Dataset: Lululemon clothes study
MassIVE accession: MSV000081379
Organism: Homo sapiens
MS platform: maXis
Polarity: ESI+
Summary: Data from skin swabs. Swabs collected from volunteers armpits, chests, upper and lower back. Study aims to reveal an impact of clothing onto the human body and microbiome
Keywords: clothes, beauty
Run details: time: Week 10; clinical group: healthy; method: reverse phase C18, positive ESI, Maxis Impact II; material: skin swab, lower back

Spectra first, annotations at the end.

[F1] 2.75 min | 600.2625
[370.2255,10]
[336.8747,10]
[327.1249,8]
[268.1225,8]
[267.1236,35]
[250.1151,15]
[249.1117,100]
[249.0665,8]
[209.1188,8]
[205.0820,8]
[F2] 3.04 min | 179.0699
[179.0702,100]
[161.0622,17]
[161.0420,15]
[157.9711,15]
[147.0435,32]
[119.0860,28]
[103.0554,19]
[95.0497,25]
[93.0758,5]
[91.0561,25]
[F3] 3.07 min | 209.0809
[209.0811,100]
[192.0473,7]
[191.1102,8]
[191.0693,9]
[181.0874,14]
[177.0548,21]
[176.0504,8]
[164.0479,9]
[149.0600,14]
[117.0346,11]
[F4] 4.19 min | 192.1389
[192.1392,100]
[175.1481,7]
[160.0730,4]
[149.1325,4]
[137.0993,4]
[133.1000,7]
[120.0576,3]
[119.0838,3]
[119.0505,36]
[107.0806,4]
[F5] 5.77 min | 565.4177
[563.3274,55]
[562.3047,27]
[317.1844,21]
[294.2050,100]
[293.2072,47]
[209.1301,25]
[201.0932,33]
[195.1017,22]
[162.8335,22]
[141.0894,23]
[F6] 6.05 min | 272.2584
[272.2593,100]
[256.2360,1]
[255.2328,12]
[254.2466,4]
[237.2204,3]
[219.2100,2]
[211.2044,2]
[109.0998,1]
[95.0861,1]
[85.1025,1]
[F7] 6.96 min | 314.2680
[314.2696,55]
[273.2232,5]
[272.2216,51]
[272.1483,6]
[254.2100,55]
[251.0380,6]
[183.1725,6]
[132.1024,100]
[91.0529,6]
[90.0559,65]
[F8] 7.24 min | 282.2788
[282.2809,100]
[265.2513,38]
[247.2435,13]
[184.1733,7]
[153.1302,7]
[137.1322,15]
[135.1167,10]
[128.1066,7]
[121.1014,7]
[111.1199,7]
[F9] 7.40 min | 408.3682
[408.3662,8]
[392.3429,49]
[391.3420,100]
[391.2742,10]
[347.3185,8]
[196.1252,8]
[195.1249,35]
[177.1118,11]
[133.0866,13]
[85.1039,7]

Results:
F1 (600.2625): Ion C28H42NO13+, likely [M+NH4]+ of C28H38O13; structure open.
Possible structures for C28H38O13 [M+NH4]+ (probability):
- Lyoniresinol 9'-glucoside, COc1cc(C2c3c(cc(OC)c(O)c3OC)CC(CO)C2COC2OC(CO)C(O)C(O)C2O)cc(OC)c1O (30%)
- COc1cc(C2c3cc(OC)c(O)c(OC)c3CC(CO)C2COC2OC(CO)C(O)C(O)C2O)cc(OC)c1O (7%)
- COc1cc(C2c3cc(OC)c(OC)c(O)c3CC(CO)C2CO)cc(OC)c1OC1OC(CO)C(O)C(O)C1O (7%)
- 5,5'-Dimethoxylariciresinol 4-O-glucoside, COc1cc(CC2COC(c3cc(OC)c(OC4OC(CO)C(O)C(O)C4O)c(OC)c3)C2CO)cc(OC)c1O (6%)
- COc1cc(C2c3c(cc(OC)c(OC)c3O)CC(COC3OC(CO)C(O)C(O)C3O)C2CO)cc(O)c1OC (5%)
- other (45%)
Peaks:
- m/z 209.1188 C12H17O3+
- m/z 249.1117 C14H17O4+
- m/z 267.1236 C14H19O5+
- m/z 370.2255 C19H32NO6+
F2 (179.0699): Ion formula C10H11O3+; adduct and structure open.
Peaks:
- m/z 91.0561 C7H7+
- m/z 95.0497 C6H7O+
- m/z 103.0554 C8H7+
- m/z 147.0435 C9H7O2+
- m/z 179.0702 C10H11O3+ (precursor)
F3 (209.0809): Ion formula C11H13O4+; adduct and structure open.
Peaks:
- m/z 117.0346 C8H5O+
- m/z 149.0600 C9H9O2+
- m/z 177.0548 C10H9O3+
- m/z 181.0874 C10H13O3+
- m/z 191.0693 C11H11O3+
- m/z 209.0811 C11H13O4+ (precursor)
F4 (192.1389): Ion formula C12H18NO+; adduct and structure open. Class: Benzene and substituted derivatives.
Peaks:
- m/z 119.0505 C8H7O+
- m/z 119.0838 C9H11+
- m/z 133.1000 C10H13+
- m/z 149.1325 C11H17+
- m/z 192.1392 C12H18NO+ (precursor)
F5 (565.4177): Ion formula C30H58N2NaO6+; adduct and structure open. Another ion of the same compound would help confirm this.
Peaks:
- m/z 195.1017 C11H15O3+
- m/z 201.0932 C13H13O2+
F6 (272.2584): Ion C16H34NO2+, likely [M+H]+ of C16H33NO2; structure open.
Possible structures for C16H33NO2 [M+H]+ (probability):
- Myristoyl Ethanolamide, CCCCCCCCCCCCCC(=O)NCCO (31%)
- other (69%)
Peaks:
- m/z 85.1025 C6H13+
- m/z 95.0861 C7H11+
- m/z 109.0998 C8H13+
- m/z 211.2044 C14H27O+
- m/z 219.2100 C16H27+
- m/z 237.2204 C16H29O+
- m/z 254.2466 C16H32NO+
- m/z 255.2328 C16H31O2+
- m/z 272.2593 C16H34NO2+ (precursor)
F7 (314.2680): Ion formula C18H36NO3+; adduct and structure open.
Peaks:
- m/z 90.0559 C3H8NO2+
- m/z 91.0529 C7H7+
- m/z 132.1024 C6H14NO2+
- m/z 183.1725 C12H23O+
- m/z 254.2100 C15H28NO2+
- m/z 272.2216 C15H30NO3+
- m/z 314.2696 C18H36NO3+ (precursor)
F8 (282.2788): Ion formula C18H36NO+; adduct and structure open.
Peaks:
- m/z 121.1014 C9H13+
- m/z 128.1066 C7H14NO+
- m/z 135.1167 C10H15+
- m/z 137.1322 C10H17+
- m/z 247.2435 C18H31+
- m/z 265.2513 C18H33O+
- m/z 282.2809 C18H36NO+ (precursor)
F9 (408.3682): Ion C22H50NO5+, likely [M+NH4]+ of C22H46O5; structure open.
Possible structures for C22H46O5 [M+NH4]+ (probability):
- 2-[2-[2-(2-tetradecoxyethoxy)ethoxy]ethoxy]ethanol, CCCCCCCCCCCCCCOCCOCCOCCOCCO (45%)
- CCCCCCCCCCC(C)CCOCCOCCOCCOCCO (in silico) (3%)
- other (52%)
Peaks:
- m/z 347.3185 C20H43O4+
- m/z 391.3420 C22H47O5+
- m/z 408.3662 C22H50NO5+ (precursor)
